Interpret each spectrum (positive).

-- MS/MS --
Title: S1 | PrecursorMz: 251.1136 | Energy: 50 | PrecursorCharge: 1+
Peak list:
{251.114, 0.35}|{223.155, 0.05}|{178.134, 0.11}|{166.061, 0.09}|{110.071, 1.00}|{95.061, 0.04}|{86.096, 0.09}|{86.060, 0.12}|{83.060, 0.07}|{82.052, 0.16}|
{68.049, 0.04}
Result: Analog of Cyclo(his-pro) (O=C1NC(Cc2cnc[nH]2)C(=O)N2CCCC12); mass difference +15.9949, +O. Ion C11H15N4O3+, neutral C11H14N4O3. Most simply an extra oxygen (hydroxylated or oxidized form), position undetermined. The link is tentative. It comes off at 6.1 min.
Peak assignments: 83.060 = C4H7N2+; 86.060 = C4H8NO+; 95.061 = C5H7N2+; 110.071 = C5H8N3+; 166.061 = C7H8N3O2+ (C4H7NO lost); 251.114 = precursor

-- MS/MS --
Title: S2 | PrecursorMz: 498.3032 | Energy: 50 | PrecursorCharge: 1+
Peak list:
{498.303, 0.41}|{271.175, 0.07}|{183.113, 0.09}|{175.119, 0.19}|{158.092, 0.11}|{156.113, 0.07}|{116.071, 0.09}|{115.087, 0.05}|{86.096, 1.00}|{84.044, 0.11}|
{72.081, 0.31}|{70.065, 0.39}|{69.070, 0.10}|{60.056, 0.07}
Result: Composition C22H40N7O6+; not identified further. Likely class: Polypeptides. It comes off at 6.2 min.
Peak assignments: 69.070 = C5H9+; 70.065 = C4H8N+; 72.081 = C4H10N+; 84.044 = C4H6NO+; 86.096 = C5H12N+; 115.087 = C5H11N2O+; 116.071 = C5H10NO2+; 156.113 = C7H14N3O+; 158.092 = C6H12N3O2+; 175.119 = C6H15N4O2+; 183.113 = C9H15N2O2+; 271.175 = C12H23N4O3+; 498.303 = precursor

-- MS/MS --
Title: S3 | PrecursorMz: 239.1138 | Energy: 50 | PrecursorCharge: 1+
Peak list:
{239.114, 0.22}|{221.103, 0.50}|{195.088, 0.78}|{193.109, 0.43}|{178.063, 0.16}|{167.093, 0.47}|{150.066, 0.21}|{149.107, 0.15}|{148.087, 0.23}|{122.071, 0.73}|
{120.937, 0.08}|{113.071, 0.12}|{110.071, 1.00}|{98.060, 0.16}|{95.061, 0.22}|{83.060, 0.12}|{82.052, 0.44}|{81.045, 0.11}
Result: Ion C10H15N4O3+, likely [M+H]+ of C10H14N4O3; structure open. Likely class: Carboxylic acids and derivatives. It comes off at 6.2 min.
Peak assignments: 81.045 = C4H5N2+; 83.060 = C4H7N2+; 95.061 = C5H7N2+; 98.060 = C5H8NO+; 110.071 = C5H8N3+; 113.071 = C5H9N2O+; 122.071 = C6H8N3+; 148.087 = C8H10N3+ (C2H5NO3 lost); 149.107 = C9H13N2+ (CH2N2O3 lost); 150.066 = C7H8N3O+ (C3H7NO2 lost); 167.093 = C7H11N4O+ (C3H4O2 lost); 193.109 = C9H13N4O+ (CH2O2 lost); 195.088 = C8H11N4O2+ (C2H4O lost); 221.103 = C10H13N4O2+ (H2O lost); 239.114 = precursor
Candidates, with the chance of each: CC(O)C1NC(=O)C(Cc2cnc[nH]2)NC1=O as [M+H]+ (in silico): 0.13; Thr-His, CC(O)C(N)C(=O)NC(Cc1cnc[nH]1)C(=O)O as [M+H-H2O]+: 0.10; none of these: 0.77

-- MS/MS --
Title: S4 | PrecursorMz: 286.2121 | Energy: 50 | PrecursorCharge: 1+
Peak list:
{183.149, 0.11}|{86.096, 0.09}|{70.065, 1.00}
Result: Ion C14H28N3O3+, likely [M+H]+ of C14H27N3O3; structure open. Likely class: Carboxylic acids and derivatives. It comes off at 6.2 min.
Peak assignments: 70.065 = C4H8N+; 86.096 = C5H12N+; 183.149 = C10H19N2O+

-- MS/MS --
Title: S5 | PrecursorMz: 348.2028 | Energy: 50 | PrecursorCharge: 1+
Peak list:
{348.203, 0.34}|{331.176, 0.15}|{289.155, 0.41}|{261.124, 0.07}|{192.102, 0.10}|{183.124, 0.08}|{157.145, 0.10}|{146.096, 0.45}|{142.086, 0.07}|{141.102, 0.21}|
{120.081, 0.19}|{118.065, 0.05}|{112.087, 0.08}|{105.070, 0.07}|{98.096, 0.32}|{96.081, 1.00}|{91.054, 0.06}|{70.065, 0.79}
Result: Composition C17H26N5O3+; not identified further. Likely class: Carboxylic acids and derivatives. It comes off at 6.2 min.
Peak assignments: 70.065 = C4H8N+; 91.054 = C7H7+; 96.081 = C6H10N+; 98.096 = C6H12N+; 105.070 = C8H9+; 112.087 = C5H10N3+; 118.065 = C8H8N+; 120.081 = C8H10N+; 141.102 = C7H13N2O+; 142.086 = C7H12NO2+; 146.096 = C10H12N+; 157.145 = C7H17N4+; 183.124 = C8H15N4O+; 192.102 = C11H14NO2+; 261.124 = C14H17N2O3+ (C3H9N3 lost); 289.155 = C16H21N2O3+ (CH5N3 lost); 331.176 = C17H23N4O3+ (NH3 lost); 348.203 = precursor

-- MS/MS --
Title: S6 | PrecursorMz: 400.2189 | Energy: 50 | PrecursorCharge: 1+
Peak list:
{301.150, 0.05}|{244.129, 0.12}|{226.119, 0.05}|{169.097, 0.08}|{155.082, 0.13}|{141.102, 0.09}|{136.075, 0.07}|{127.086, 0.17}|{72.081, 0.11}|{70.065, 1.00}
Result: Ion C17H30N5O6+, likely [M+H]+ of C17H29N5O6; structure open. Likely class: Polypeptides. It comes off at 6.2 min.
Peak assignments: 70.065 = C4H8N+; 72.081 = C4H10N+; 127.086 = C6H11N2O+; 136.075 = C8H10NO+; 141.102 = C7H13N2O+; 155.082 = C7H11N2O2+; 169.097 = C8H13N2O2+; 226.119 = C10H16N3O3+; 244.129 = C10H18N3O4+; 301.150 = C12H21N4O5+ (C5H9NO lost)
Candidates for C17H29N5O6 [M+H]+, with the chance of each: CC(NC(=O)C1CCCN1C(=O)CNC(=O)C(N)C(C)C)C(=O)NCC(=O)O (in silico): 0.20; none of these: 0.80

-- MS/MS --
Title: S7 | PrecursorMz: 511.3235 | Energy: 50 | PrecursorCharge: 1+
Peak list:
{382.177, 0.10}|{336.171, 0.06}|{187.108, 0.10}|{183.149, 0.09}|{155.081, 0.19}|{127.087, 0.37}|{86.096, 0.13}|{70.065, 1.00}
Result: Composition C24H43N6O6+; not identified further. This ion alone may not settle the call. It comes off at 6.2 min.
Peak assignments: 70.065 = C4H8N+; 86.096 = C5H12N+; 127.087 = C6H11N2O+; 155.081 = C7H11N2O2+; 183.149 = C10H19N2O+; 187.108 = C8H15N2O3+

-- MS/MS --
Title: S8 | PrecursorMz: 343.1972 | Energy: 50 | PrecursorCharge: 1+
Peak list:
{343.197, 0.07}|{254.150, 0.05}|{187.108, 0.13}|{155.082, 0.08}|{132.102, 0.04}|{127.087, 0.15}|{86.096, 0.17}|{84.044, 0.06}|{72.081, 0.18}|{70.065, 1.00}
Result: Ion C15H27N4O5+, likely [M+H]+ of C15H26N4O5; structure open. Likely class: Polypeptides. It comes off at 6.2 min.
Peak assignments: 70.065 = C4H8N+; 72.081 = C4H10N+; 84.044 = C4H6NO+; 86.096 = C5H12N+; 127.087 = C6H11N2O+; 132.102 = C6H14NO2+; 155.082 = C7H11N2O2+; 187.108 = C8H15N2O3+; 254.150 = C12H20N3O3+ (C3H7NO2 lost); 343.197 = precursor
Candidates for C15H26N4O5 [M+H]+, with the chance of each: CC(NC(=O)C1CCCN1C(=O)CNC(=O)C(N)C(C)C)C(=O)O (in silico): 0.23; none of these: 0.77

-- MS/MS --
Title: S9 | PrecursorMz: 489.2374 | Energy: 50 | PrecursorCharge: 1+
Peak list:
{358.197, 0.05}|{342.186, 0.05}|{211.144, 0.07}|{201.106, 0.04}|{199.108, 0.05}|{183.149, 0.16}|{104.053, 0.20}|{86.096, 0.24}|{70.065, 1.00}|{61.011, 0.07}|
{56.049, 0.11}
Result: Ion C21H37N4O7S+, likely [M+H]+ of C21H36N4O7S; structure open. Likely class: Polypeptides. It comes off at 6.2 min.
Peak assignments: 56.049 = C3H6N+; 61.011 = C2H5S+; 70.065 = C4H8N+; 86.096 = C5H12N+; 104.053 = C4H10NS+; 183.149 = C10H19N2O+; 199.108 = C9H15N2O3+; 201.106 = C9H17N2OS+; 211.144 = C11H19N2O2+; 358.197 = C16H28N3O6+
Candidates for C21H36N4O7S [M+H]+, with the chance of each: CCC(C)C(NC(=O)C1CCCN1C(=O)C(N)CCSC)C(=O)NC(CCC(=O)O)C(=O)O (in silico): 0.15; none of these: 0.85

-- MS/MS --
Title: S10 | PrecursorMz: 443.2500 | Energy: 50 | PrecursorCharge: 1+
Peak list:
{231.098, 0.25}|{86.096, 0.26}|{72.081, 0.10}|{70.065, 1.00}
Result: Ion C20H35N4O7+, likely [M+H]+ of C20H34N4O7; structure open. It comes off at 6.2 min.
Peak assignments: 70.065 = C4H8N+; 72.081 = C4H10N+; 86.096 = C5H12N+; 231.098 = C9H15N2O5+
Candidates for C20H34N4O7 [M+H]+, with the chance of each: CCC(C)C(N)C(=O)NC(C(=O)N1CCCC1C(=O)NC(CC(=O)O)C(=O)O)C(C)C (in silico): 0.08; CCC(C)C(NC(=O)C(N)C(C)C)C(=O)N1CCCC1C(=O)NC(CC(=O)O)C(=O)O (in silico): 0.03; none of these: 0.89

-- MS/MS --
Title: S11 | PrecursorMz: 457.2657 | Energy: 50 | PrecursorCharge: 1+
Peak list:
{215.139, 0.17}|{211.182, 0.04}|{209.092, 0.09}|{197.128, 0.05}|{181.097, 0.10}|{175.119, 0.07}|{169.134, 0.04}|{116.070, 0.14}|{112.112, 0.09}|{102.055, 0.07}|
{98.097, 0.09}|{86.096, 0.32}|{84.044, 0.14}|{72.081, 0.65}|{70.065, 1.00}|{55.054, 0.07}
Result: Composition C21H37N4O7+; not identified further. It comes off at 6.2 min.
Peak assignments: 55.054 = C4H7+; 70.065 = C4H8N+; 72.081 = C4H10N+; 84.044 = C4H6NO+; 86.096 = C5H12N+; 98.097 = C6H12N+; 102.055 = C4H8NO2+; 112.112 = C7H14N+; 116.070 = C5H10NO2+; 169.134 = C9H17N2O+; 175.119 = C6H15N4O2+; 181.097 = C9H13N2O2+; 197.128 = C10H17N2O2+; 209.092 = C10H13N2O3+; 215.139 = C10H19N2O3+

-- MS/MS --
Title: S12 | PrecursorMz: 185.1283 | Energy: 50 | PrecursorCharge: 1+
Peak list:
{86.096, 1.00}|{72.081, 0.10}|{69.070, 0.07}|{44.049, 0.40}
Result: Composition C9H17N2O2+; not identified further. It comes off at 6.2 min.
Peak assignments: 44.049 = C2H6N+; 69.070 = C5H9+; 72.081 = C4H10N+; 86.096 = C5H12N+ (C4H5NO2 lost)

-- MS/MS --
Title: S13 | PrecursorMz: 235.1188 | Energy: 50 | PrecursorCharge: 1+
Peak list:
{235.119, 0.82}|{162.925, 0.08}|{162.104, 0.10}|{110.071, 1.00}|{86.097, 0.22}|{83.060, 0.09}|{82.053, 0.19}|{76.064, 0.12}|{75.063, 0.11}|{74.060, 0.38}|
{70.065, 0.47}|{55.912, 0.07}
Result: Composition C11H15N4O2+; not identified further. Likely class: Carboxylic acids and derivatives. It comes off at 6.2 min.
Peak assignments: 70.065 = C4H8N+; 74.060 = C3H8NO+; 83.060 = C4H7N2+; 86.097 = C5H12N+; 110.071 = C5H8N3+; 235.119 = precursor

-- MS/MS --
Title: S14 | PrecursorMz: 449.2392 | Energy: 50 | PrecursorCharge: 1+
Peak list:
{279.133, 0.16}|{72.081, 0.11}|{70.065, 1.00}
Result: Ion C22H33N4O6+, likely [M+H]+ of C22H32N4O6; structure open. Likely class: Polypeptides. It comes off at 6.3 min.
Peak assignments: 70.065 = C4H8N+; 72.081 = C4H10N+; 279.133 = C14H19N2O4+
Candidates for C22H32N4O6 [M+H]+, with the chance of each: CC(N)C(=O)NC(C(=O)N1CCCC1C(=O)NC(Cc1ccc(O)cc1)C(=O)O)C(C)C (in silico): 0.10; none of these: 0.90

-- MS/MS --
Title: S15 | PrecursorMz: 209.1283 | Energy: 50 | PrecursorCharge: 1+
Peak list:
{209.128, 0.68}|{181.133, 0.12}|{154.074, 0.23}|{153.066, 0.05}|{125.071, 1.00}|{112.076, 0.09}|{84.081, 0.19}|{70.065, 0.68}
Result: Composition C11H17N2O2+; not identified further. Likely class: Carboxylic acids and derivatives. It comes off at 6.3 min.
Peak assignments: 70.065 = C4H8N+; 84.081 = C5H10N+; 112.076 = C6H10NO+ (C5H7NO lost); 125.071 = C6H9N2O+ (C5H8O lost); 153.066 = C7H9N2O2+ (C4H8 lost); 154.074 = C7H10N2O2+•; 181.133 = C10H17N2O+ (CO lost); 209.128 = precursor

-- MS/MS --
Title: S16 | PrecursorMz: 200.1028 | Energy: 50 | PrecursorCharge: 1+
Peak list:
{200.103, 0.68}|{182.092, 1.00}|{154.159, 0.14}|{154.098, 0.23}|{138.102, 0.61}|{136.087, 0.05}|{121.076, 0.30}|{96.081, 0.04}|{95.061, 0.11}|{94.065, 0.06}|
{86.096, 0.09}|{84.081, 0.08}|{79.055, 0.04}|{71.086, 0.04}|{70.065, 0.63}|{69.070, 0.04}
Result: Ion C8H14N3O3+, likely [M+H]+ of C8H13N3O3; structure open. Likely class: Carboxylic acids and derivatives. It comes off at 6.3 min.
Peak assignments: 69.070 = C5H9+; 70.065 = C4H8N+; 71.086 = C5H11+; 79.055 = C6H7+; 84.081 = C5H10N+; 86.096 = C5H12N+; 94.065 = C6H8N+; 95.061 = C5H7N2+; 96.081 = C6H10N+; 121.076 = C7H9N2+ (CH5NO3 lost); 136.087 = C7H10N3+ (CH2O2 + H2O lost); 138.102 = C7H12N3+ (CH2O3 lost); 154.098 = C7H12N3O+ (CH2O2 lost); 182.092 = C8H12N3O2+ (H2O lost); 200.103 = precursor

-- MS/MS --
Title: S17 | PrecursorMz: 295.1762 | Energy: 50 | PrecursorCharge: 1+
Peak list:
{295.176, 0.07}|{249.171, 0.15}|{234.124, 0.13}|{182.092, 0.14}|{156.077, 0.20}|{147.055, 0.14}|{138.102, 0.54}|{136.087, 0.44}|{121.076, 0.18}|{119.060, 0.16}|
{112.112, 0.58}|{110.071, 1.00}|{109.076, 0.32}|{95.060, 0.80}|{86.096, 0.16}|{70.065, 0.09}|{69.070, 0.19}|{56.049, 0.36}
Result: Ion C14H23N4O3+, likely [M+H]+ of C14H22N4O3; structure open. Likely class: Carboxylic acids and derivatives. It comes off at 6.3 min.
Peak assignments: 56.049 = C3H6N+; 69.070 = C5H9+; 70.065 = C4H8N+; 86.096 = C5H12N+; 95.060 = C5H7N2+; 109.076 = C6H9N2+; 110.071 = C5H8N3+; 112.112 = C7H14N+; 119.060 = C7H7N2+; 121.076 = C7H9N2+; 136.087 = C7H10N3+; 138.102 = C7H12N3+; 147.055 = C8H7N2O+; 156.077 = C6H10N3O2+; 182.092 = C8H12N3O2+; 234.124 = C12H16N3O2+ (C2H7NO lost); 249.171 = C13H21N4O+ (CH2O2 lost); 295.176 = precursor

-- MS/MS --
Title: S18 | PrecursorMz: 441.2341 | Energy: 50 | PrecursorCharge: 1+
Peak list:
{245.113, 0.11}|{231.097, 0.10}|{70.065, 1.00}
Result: Ion C20H33N4O7+, likely [M+H]+ of C20H32N4O7; structure open. Likely class: Polypeptides. It comes off at 6.3 min.
Peak assignments: 70.065 = C4H8N+; 231.097 = C9H15N2O5+; 245.113 = C10H17N2O5+
Candidates for C20H32N4O7 [M+H]+, with the chance of each: CC(C)C(NC(=O)C1CCCN1)C(=O)N1CCCC1C(=O)NC(CCC(=O)O)C(=O)O (in silico): 0.16; CC(C)C(N)C(=O)N1CCCC1C(=O)N1CCCC1C(=O)NC(CCC(=O)O)C(=O)O (in silico): 0.03; none of these: 0.81

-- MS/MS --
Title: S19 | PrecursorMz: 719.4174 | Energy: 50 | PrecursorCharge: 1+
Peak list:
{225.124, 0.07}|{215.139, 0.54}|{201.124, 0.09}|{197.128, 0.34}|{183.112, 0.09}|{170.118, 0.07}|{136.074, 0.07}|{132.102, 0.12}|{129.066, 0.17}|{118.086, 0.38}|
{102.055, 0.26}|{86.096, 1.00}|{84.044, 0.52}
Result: Composition C32H59N6O12+; not identified further. It comes off at 6.3 min.
Peak assignments: 84.044 = C4H6NO+; 86.096 = C5H12N+; 102.055 = C4H8NO2+; 118.086 = C5H12NO2+; 129.066 = C5H9N2O2+; 132.102 = C6H14NO2+; 170.118 = C9H16NO2+; 183.112 = C9H15N2O2+; 197.128 = C10H17N2O2+; 215.139 = C10H19N2O3+; 225.124 = C11H17N2O3+
Candidates for C16H29N3O6 [2M+H]+, with the chance of each: Glu-Leu-Val, CC(C)CC(NC(=O)C(N)CCC(=O)O)C(=O)NC(C(=O)O)C(C)C: 0.10; Glu-Ile-Val, CCC(C)C(NC(=O)C(N)CCC(=O)O)C(=O)NC(C(=O)O)C(C)C: 0.06; none of these: 0.84

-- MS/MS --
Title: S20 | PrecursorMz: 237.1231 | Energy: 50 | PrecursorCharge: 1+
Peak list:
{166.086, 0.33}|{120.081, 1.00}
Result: Ion C12H17N2O3+, likely [M+H]+ of C12H16N2O3; structure open. Likely class: Carboxylic acids and derivatives. It comes off at 6.4 min.
Peak assignments: 120.081 = C8H10N+; 166.086 = C9H12NO2+ (C3H5NO lost)
Candidates for C12H16N2O3 [M+H]+, with the chance of each: Ala-phe, CC(N)C(=O)NC(Cc1ccccc1)C(=O)O: 0.31; none of these: 0.69

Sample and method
Species: Escherichia coli
MS platform: Thermo Orbitrap Exploris 240
Time: 0 h
Dose: 4x MIC
Material: culture supernatant
Strain: clinical isolate
Dataset: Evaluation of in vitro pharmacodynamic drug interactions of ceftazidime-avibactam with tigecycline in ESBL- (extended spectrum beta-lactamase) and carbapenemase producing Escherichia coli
